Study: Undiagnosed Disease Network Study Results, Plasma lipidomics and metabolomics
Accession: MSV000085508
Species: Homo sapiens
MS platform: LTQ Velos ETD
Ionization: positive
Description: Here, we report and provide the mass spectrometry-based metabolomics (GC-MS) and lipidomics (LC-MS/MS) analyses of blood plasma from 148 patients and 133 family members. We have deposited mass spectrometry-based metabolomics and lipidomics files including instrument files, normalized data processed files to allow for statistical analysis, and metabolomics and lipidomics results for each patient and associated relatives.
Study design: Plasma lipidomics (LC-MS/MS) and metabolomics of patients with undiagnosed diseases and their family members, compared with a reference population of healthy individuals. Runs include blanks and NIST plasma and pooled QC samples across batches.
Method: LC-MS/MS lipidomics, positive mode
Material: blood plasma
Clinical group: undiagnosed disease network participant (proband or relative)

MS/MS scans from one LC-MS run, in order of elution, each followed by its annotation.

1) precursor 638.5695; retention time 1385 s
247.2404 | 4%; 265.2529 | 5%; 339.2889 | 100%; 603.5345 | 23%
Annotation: diacylglycerol; DG 18:1_18:1; C39H72O5; [M+NH4]+.
Peak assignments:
603.5345 = C39H71O4+
339.2889 = C21H39O3+
265.2529 = C18H33O+

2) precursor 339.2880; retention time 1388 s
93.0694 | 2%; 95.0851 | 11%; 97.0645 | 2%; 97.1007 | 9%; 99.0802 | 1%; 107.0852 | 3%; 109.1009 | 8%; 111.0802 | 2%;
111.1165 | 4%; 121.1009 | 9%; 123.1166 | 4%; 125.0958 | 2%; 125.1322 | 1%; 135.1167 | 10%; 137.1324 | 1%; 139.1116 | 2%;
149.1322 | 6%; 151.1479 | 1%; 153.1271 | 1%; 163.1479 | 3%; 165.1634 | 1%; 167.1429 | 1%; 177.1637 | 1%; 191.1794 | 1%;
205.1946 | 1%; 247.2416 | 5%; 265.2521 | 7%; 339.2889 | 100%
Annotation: The ion is C21H39O3+. May be an in-source fragment. Confidence 1.00.
Peak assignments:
339.2889 = C21H39O3+ (precursor)
265.2521 = C18H33O+
247.2416 = C18H31+
205.1946 = C15H25+
191.1794 = C14H23+
177.1637 = C13H21+
167.1429 = C11H19O+
165.1634 = C12H21+
163.1479 = C12H19+
153.1271 = C10H17O+
151.1479 = C11H19+
149.1322 = C11H17+
139.1116 = C9H15O+
137.1324 = C10H17+
135.1167 = C10H15+
125.1322 = C9H17+
125.0958 = C8H13O+
123.1166 = C9H15+
121.1009 = C9H13+
111.1165 = C8H15+
111.0802 = C7H11O+
109.1009 = C8H13+
107.0852 = C8H11+
99.0802 = C6H11O+
97.1007 = C7H13+
97.0645 = C6H9O+
95.0851 = C7H11+
93.0694 = C7H9+

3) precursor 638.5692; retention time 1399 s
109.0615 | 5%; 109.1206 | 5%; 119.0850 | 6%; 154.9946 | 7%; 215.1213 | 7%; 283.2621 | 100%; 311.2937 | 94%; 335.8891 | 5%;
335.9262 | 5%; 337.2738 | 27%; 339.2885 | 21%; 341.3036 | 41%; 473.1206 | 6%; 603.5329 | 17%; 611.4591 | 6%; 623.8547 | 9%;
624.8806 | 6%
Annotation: Fragments are those of a diacylglycerol. Mass fits DG 36:2, C39H72O5, as [M+NH4]+.
Peak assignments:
603.5329 = C39H71O4+
341.3036 = C21H41O3+
339.2885 = C21H39O3+
337.2738 = C21H37O3+
311.2937 = C20H39O2+
283.2621 = C18H35O2+
119.0850 = C9H11+

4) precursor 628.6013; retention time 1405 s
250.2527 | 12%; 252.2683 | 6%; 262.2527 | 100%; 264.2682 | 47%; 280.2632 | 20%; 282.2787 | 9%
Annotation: ceramide; Cer 42:3;O2; C42H79NO3; [M+H-H2O]+. Only the total of carbons and double bonds is known.
Peak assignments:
282.2787 = C18H36NO+
280.2632 = C18H34NO+
264.2682 = C18H34N+
262.2527 = C18H32N+
252.2683 = C17H34N+
250.2527 = C17H32N+

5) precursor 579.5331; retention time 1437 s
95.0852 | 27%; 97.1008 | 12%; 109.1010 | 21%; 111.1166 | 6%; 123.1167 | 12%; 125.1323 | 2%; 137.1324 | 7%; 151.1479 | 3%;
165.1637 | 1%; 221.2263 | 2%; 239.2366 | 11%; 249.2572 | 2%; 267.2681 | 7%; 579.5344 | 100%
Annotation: The ion is C37H71O4+. Likely class: Glycerolipids. Confidence 1.00.
Peak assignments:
579.5344 = C37H71O4+ (precursor)
267.2681 = C18H35O+
249.2572 = C18H33+
239.2366 = C16H31O+
221.2263 = C16H29+
165.1637 = C12H21+
151.1479 = C11H19+
137.1324 = C10H17+
125.1323 = C9H17+
123.1167 = C9H15+
111.1166 = C8H15+
109.1010 = C8H13+
97.1008 = C7H13+
95.0852 = C7H11+

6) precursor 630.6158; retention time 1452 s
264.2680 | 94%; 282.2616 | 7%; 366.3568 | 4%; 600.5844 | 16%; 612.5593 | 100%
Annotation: Head-group and chain ions give ceramide: Cer 18:1;O2/24:1, C42H81NO3, [M+H-H2O]+.
Peak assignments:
600.5844 = C41H76O2+•
264.2680 = C18H34N+

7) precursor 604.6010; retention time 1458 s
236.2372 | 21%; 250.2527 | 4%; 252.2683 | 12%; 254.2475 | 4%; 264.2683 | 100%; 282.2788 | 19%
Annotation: [M+H-H2O]+ of Cer 18:1;O2/22:0, C40H79NO3 (rule-based lipid annotation).
Peak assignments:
282.2788 = C18H36NO+
264.2683 = C18H34N+
252.2683 = C17H34N+
236.2372 = C16H30N+

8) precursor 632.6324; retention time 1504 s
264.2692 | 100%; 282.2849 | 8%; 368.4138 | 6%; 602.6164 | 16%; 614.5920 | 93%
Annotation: Level 3: Cer 18:1;O2/24:0 | C42H83NO3 | [M+H-H2O]+. Double-bond positions are not determined.

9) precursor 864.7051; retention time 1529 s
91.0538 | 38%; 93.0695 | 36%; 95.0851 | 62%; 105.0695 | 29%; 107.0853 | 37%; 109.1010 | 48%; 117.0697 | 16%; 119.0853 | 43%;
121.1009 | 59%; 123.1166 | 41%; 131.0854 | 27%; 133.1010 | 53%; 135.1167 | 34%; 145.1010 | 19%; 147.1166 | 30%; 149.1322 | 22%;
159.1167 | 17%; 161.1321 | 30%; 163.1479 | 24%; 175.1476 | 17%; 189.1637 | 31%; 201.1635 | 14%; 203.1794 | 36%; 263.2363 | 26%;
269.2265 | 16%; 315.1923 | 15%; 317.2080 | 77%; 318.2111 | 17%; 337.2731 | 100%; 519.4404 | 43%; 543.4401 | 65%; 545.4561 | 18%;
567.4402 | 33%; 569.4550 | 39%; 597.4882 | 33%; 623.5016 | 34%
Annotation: Lipid: TG 52:8 (C55H90O6, [M+NH4]+).
Peak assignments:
623.5016 = C41H67O4+
597.4882 = C39H65O4+
569.4550 = C37H61O4+
567.4402 = C37H59O4+
545.4561 = C35H61O4+
543.4401 = C35H59O4+
519.4404 = C33H59O4+
337.2731 = C21H37O3+
269.2265 = C20H29+
263.2363 = C18H31O+
203.1794 = C15H23+
201.1635 = C15H21+
189.1637 = C14H21+
175.1476 = C13H19+
163.1479 = C12H19+
161.1321 = C12H17+
159.1167 = C12H15+
149.1322 = C11H17+
147.1166 = C11H15+
145.1010 = C11H13+
135.1167 = C10H15+
133.1010 = C10H13+
131.0854 = C10H11+
123.1166 = C9H15+
121.1009 = C9H13+
119.0853 = C9H11+
117.0697 = C9H9+
109.1010 = C8H13+
107.0853 = C8H11+
105.0695 = C8H9+
95.0851 = C7H11+
93.0695 = C7H9+
91.0538 = C7H7+

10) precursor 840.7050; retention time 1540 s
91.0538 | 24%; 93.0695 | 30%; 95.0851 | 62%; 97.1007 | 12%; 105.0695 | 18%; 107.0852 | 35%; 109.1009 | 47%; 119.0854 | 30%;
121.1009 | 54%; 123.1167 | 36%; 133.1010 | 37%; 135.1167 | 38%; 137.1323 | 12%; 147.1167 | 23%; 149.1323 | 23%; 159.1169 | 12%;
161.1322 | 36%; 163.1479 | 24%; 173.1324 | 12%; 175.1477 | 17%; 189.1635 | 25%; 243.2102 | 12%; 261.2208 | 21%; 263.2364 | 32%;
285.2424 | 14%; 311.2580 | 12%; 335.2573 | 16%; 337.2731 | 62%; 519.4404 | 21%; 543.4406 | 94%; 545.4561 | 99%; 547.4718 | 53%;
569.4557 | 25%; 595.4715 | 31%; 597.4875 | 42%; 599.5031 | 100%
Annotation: [M+NH4]+ of TG 50:6, C53H90O6 (rule-based lipid annotation).
Peak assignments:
599.5031 = C39H67O4+
597.4875 = C39H65O4+
595.4715 = C39H63O4+
569.4557 = C37H61O4+
547.4718 = C35H63O4+
545.4561 = C35H61O4+
543.4406 = C35H59O4+
519.4404 = C33H59O4+
337.2731 = C21H37O3+
335.2573 = C21H35O3+
311.2580 = C19H35O3+
285.2424 = C17H33O3+
263.2364 = C18H31O+
261.2208 = C18H29O+
243.2102 = C18H27+
189.1635 = C14H21+
175.1477 = C13H19+
173.1324 = C13H17+
163.1479 = C12H19+
161.1322 = C12H17+
159.1169 = C12H15+
149.1323 = C11H17+
147.1167 = C11H15+
137.1323 = C10H17+
135.1167 = C10H15+
133.1010 = C10H13+
123.1167 = C9H15+
121.1009 = C9H13+
119.0854 = C9H11+
109.1009 = C8H13+
107.0852 = C8H11+
105.0695 = C8H9+
97.1007 = C7H13+
95.0851 = C7H11+
93.0695 = C7H9+
91.0538 = C7H7+

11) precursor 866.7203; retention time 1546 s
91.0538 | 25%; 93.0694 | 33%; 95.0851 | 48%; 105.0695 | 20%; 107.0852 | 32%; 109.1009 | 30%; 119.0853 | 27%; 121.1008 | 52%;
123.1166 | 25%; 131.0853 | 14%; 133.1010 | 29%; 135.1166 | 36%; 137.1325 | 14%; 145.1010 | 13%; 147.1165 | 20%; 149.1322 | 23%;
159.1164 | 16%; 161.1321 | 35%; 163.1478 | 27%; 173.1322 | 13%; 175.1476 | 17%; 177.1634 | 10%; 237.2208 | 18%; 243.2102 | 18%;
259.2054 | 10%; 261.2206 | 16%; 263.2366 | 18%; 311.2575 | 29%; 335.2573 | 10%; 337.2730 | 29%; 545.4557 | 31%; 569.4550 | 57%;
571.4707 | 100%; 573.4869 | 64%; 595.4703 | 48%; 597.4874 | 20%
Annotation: [M+NH4]+ of TG 52:7, C55H92O6 (rule-based lipid annotation). Only the total of carbons and double bonds is known.
Peak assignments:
597.4874 = C39H65O4+
595.4703 = C39H63O4+
573.4869 = C37H65O4+
571.4707 = C37H63O4+
569.4550 = C37H61O4+
545.4557 = C35H61O4+
337.2730 = C21H37O3+
335.2573 = C21H35O3+
311.2575 = C19H35O3+
263.2366 = C18H31O+
261.2206 = C18H29O+
259.2054 = C18H27O+
243.2102 = C18H27+
237.2208 = C16H29O+
177.1634 = C13H21+
175.1476 = C13H19+
173.1322 = C13H17+
163.1478 = C12H19+
161.1321 = C12H17+
159.1164 = C12H15+
149.1322 = C11H17+
147.1165 = C11H15+
145.1010 = C11H13+
137.1325 = C10H17+
135.1166 = C10H15+
133.1010 = C10H13+
131.0853 = C10H11+
123.1166 = C9H15+
121.1008 = C9H13+
119.0853 = C9H11+
109.1009 = C8H13+
107.0852 = C8H11+
105.0695 = C8H9+
95.0851 = C7H11+
93.0694 = C7H9+
91.0538 = C7H7+

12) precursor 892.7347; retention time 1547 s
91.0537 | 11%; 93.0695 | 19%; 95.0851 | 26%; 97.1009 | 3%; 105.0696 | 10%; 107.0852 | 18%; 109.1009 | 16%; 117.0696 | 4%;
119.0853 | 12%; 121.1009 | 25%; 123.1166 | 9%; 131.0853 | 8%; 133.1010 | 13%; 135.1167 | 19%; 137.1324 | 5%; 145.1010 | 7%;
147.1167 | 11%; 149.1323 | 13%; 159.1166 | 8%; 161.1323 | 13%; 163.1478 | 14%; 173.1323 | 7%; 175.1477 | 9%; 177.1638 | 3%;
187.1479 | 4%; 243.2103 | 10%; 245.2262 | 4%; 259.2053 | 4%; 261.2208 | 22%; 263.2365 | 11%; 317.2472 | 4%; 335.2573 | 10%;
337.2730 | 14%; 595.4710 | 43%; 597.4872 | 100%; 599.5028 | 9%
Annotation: Lipid: TG 54:8 (C57H94O6, [M+NH4]+). Sum composition; the individual chains are not resolved.
Peak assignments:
599.5028 = C39H67O4+
597.4872 = C39H65O4+
595.4710 = C39H63O4+
337.2730 = C21H37O3+
335.2573 = C21H35O3+
317.2472 = C21H33O2+
263.2365 = C18H31O+
261.2208 = C18H29O+
243.2103 = C18H27+
175.1477 = C13H19+
173.1323 = C13H17+
163.1478 = C12H19+
161.1323 = C12H17+
159.1166 = C12H15+
149.1323 = C11H17+
147.1167 = C11H15+
145.1010 = C11H13+
137.1324 = C10H17+
135.1167 = C10H15+
133.1010 = C10H13+
131.0853 = C10H11+
123.1166 = C9H15+
121.1009 = C9H13+
119.0853 = C9H11+
109.1009 = C8H13+
107.0852 = C8H11+
105.0696 = C8H9+
95.0851 = C7H11+
93.0695 = C7H9+
91.0537 = C7H7+

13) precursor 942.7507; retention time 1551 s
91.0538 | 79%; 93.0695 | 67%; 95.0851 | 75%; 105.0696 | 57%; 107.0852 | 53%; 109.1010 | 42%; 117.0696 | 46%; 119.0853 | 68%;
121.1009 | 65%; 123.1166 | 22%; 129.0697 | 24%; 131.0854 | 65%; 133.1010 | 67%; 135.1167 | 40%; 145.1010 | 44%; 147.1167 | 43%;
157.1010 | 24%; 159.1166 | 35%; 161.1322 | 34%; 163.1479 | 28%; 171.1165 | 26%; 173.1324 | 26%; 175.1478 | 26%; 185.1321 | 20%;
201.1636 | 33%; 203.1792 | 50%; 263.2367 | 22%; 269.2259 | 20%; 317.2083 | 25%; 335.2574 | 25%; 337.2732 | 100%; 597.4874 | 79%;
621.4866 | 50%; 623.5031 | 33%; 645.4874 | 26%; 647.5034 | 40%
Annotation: Lipid: TG 58:11 (C61H96O6, [M+NH4]+).
Peak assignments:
647.5034 = C43H67O4+
645.4874 = C43H65O4+
623.5031 = C41H67O4+
621.4866 = C41H65O4+
597.4874 = C39H65O4+
337.2732 = C21H37O3+
335.2574 = C21H35O3+
269.2259 = C20H29+
263.2367 = C18H31O+
203.1792 = C15H23+
201.1636 = C15H21+
185.1321 = C14H17+
175.1478 = C13H19+
173.1324 = C13H17+
171.1165 = C13H15+
163.1479 = C12H19+
161.1322 = C12H17+
159.1166 = C12H15+
157.1010 = C12H13+
147.1167 = C11H15+
145.1010 = C11H13+
135.1167 = C10H15+
133.1010 = C10H13+
131.0854 = C10H11+
129.0697 = C10H9+
123.1166 = C9H15+
121.1009 = C9H13+
119.0853 = C9H11+
117.0696 = C9H9+
109.1010 = C8H13+
107.0852 = C8H11+
105.0696 = C8H9+
95.0851 = C7H11+
93.0695 = C7H9+
91.0538 = C7H7+

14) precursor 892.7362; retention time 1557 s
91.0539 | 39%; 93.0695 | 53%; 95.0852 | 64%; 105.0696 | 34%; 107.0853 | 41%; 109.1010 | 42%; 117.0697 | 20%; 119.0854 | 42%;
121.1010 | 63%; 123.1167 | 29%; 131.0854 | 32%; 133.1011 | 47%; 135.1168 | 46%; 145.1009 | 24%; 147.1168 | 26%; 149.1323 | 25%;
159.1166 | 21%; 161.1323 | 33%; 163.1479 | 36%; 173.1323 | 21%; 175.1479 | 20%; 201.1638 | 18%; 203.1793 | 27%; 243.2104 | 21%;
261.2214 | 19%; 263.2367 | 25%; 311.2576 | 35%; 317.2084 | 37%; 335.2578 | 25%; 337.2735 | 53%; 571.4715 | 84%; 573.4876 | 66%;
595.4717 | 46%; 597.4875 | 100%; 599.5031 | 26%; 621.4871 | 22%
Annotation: [M+NH4]+ of TG 54:8, C57H94O6 (rule-based lipid annotation).
Peak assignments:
621.4871 = C41H65O4+
599.5031 = C39H67O4+
597.4875 = C39H65O4+
595.4717 = C39H63O4+
573.4876 = C37H65O4+
571.4715 = C37H63O4+
337.2735 = C21H37O3+
335.2578 = C21H35O3+
311.2576 = C19H35O3+
263.2367 = C18H31O+
261.2214 = C18H29O+
243.2104 = C18H27+
203.1793 = C15H23+
201.1638 = C15H21+
175.1479 = C13H19+
173.1323 = C13H17+
163.1479 = C12H19+
161.1323 = C12H17+
159.1166 = C12H15+
149.1323 = C11H17+
147.1168 = C11H15+
145.1009 = C11H13+
135.1168 = C10H15+
133.1011 = C10H13+
131.0854 = C10H11+
123.1167 = C9H15+
121.1010 = C9H13+
119.0854 = C9H11+
117.0697 = C9H9+
109.1010 = C8H13+
107.0853 = C8H11+
105.0696 = C8H9+
95.0852 = C7H11+
93.0695 = C7H9+
91.0539 = C7H7+

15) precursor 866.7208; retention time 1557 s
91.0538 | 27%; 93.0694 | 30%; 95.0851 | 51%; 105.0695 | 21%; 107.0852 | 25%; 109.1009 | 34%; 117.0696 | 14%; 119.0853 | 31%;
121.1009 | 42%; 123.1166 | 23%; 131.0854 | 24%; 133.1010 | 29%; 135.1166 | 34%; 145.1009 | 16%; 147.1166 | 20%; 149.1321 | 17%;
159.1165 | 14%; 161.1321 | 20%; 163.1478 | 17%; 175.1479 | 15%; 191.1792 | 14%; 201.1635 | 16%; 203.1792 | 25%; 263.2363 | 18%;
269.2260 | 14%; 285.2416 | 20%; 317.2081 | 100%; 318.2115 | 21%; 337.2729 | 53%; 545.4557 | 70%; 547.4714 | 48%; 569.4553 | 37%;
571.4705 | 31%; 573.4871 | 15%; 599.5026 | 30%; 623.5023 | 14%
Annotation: Level 3: TG 52:7 | C55H92O6 | [M+NH4]+.
Peak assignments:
623.5023 = C41H67O4+
599.5026 = C39H67O4+
573.4871 = C37H65O4+
571.4705 = C37H63O4+
569.4553 = C37H61O4+
547.4714 = C35H63O4+
545.4557 = C35H61O4+
337.2729 = C21H37O3+
285.2416 = C17H33O3+
269.2260 = C20H29+
263.2363 = C18H31O+
203.1792 = C15H23+
201.1635 = C15H21+
191.1792 = C14H23+
175.1479 = C13H19+
163.1478 = C12H19+
161.1321 = C12H17+
159.1165 = C12H15+
149.1321 = C11H17+
147.1166 = C11H15+
145.1009 = C11H13+
135.1166 = C10H15+
133.1010 = C10H13+
131.0854 = C10H11+
123.1166 = C9H15+
121.1009 = C9H13+
119.0853 = C9H11+
117.0696 = C9H9+
109.1009 = C8H13+
107.0852 = C8H11+
105.0695 = C8H9+
95.0851 = C7H11+
93.0694 = C7H9+
91.0538 = C7H7+

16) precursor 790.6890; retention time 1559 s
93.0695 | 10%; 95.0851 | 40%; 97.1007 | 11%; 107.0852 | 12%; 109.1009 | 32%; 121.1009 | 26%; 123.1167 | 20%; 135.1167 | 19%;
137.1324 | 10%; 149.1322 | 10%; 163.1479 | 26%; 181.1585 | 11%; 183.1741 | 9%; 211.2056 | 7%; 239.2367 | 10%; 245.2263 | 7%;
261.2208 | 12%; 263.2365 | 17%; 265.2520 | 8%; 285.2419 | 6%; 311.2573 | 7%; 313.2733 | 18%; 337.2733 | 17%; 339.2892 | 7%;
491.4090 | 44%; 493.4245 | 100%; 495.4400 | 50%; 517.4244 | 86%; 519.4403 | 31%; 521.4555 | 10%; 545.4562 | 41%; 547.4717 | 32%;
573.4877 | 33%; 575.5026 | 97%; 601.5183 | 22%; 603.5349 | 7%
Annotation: Lipid: TG 46:3 (C49H88O6, [M+NH4]+).
Peak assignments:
603.5349 = C39H71O4+
601.5183 = C39H69O4+
575.5026 = C37H67O4+
573.4877 = C37H65O4+
547.4717 = C35H63O4+
545.4562 = C35H61O4+
521.4555 = C33H61O4+
519.4403 = C33H59O4+
517.4244 = C33H57O4+
495.4400 = C31H59O4+
493.4245 = C31H57O4+
491.4090 = C31H55O4+
339.2892 = C21H39O3+
337.2733 = C21H37O3+
313.2733 = C19H37O3+
311.2573 = C19H35O3+
285.2419 = C17H33O3+
265.2520 = C18H33O+
263.2365 = C18H31O+
261.2208 = C18H29O+
245.2263 = C18H29+
239.2367 = C16H31O+
211.2056 = C14H27O+
183.1741 = C12H23O+
181.1585 = C12H21O+
163.1479 = C12H19+
149.1322 = C11H17+
137.1324 = C10H17+
135.1167 = C10H15+
123.1167 = C9H15+
121.1009 = C9H13+
109.1009 = C8H13+
107.0852 = C8H11+
97.1007 = C7H13+
95.0851 = C7H11+
93.0695 = C7H9+

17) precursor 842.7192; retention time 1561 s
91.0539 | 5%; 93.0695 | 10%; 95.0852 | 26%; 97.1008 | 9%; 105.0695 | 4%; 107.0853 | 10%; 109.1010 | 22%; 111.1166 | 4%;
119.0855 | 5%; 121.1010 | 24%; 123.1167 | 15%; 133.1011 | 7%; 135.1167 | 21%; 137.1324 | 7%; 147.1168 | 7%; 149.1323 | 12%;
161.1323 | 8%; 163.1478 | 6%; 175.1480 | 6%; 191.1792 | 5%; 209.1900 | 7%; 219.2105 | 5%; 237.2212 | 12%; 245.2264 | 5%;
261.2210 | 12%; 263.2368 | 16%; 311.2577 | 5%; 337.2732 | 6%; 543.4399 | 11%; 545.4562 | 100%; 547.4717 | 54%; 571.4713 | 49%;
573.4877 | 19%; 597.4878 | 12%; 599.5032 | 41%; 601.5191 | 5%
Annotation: triacylglycerol; TG 50:5; C53H92O6; [M+NH4]+. Only the total of carbons and double bonds is known.
Peak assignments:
601.5191 = C39H69O4+
599.5032 = C39H67O4+
597.4878 = C39H65O4+
573.4877 = C37H65O4+
571.4713 = C37H63O4+
547.4717 = C35H63O4+
545.4562 = C35H61O4+
543.4399 = C35H59O4+
337.2732 = C21H37O3+
311.2577 = C19H35O3+
263.2368 = C18H31O+
261.2210 = C18H29O+
245.2264 = C18H29+
237.2212 = C16H29O+
219.2105 = C16H27+
209.1900 = C14H25O+
191.1792 = C14H23+
175.1480 = C13H19+
163.1478 = C12H19+
161.1323 = C12H17+
149.1323 = C11H17+
147.1168 = C11H15+
137.1324 = C10H17+
135.1167 = C10H15+
133.1011 = C10H13+
123.1167 = C9H15+
121.1010 = C9H13+
119.0855 = C9H11+
111.1166 = C8H15+
109.1010 = C8H13+
107.0853 = C8H11+
105.0695 = C8H9+
97.1008 = C7H13+
95.0852 = C7H11+
93.0695 = C7H9+
91.0539 = C7H7+

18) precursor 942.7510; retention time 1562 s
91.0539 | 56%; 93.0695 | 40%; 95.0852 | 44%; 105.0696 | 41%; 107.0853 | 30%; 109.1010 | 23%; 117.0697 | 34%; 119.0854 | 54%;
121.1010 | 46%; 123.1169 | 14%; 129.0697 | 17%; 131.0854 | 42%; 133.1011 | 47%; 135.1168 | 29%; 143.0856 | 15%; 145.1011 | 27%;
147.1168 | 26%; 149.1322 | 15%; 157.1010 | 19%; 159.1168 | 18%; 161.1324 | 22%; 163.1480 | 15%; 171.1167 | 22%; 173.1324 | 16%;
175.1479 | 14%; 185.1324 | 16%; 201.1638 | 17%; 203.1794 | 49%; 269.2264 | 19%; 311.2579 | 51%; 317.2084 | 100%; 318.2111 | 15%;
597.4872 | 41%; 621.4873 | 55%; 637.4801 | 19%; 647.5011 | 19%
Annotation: [M+NH4]+ of TG 58:11, C61H96O6 (rule-based lipid annotation).
Peak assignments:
647.5011 = C43H67O4+
637.4801 = C41H65O5+
621.4873 = C41H65O4+
597.4872 = C39H65O4+
311.2579 = C19H35O3+
269.2264 = C20H29+
203.1794 = C15H23+
201.1638 = C15H21+
185.1324 = C14H17+
175.1479 = C13H19+
173.1324 = C13H17+
171.1167 = C13H15+
163.1480 = C12H19+
161.1324 = C12H17+
159.1168 = C12H15+
157.1010 = C12H13+
149.1322 = C11H17+
147.1168 = C11H15+
145.1011 = C11H13+
143.0856 = C11H11+
135.1168 = C10H15+
133.1011 = C10H13+
131.0854 = C10H11+
129.0697 = C10H9+
123.1169 = C9H15+
121.1010 = C9H13+
119.0854 = C9H11+
117.0697 = C9H9+
109.1010 = C8H13+
107.0853 = C8H11+
105.0696 = C8H9+
95.0852 = C7H11+
93.0695 = C7H9+
91.0539 = C7H7+
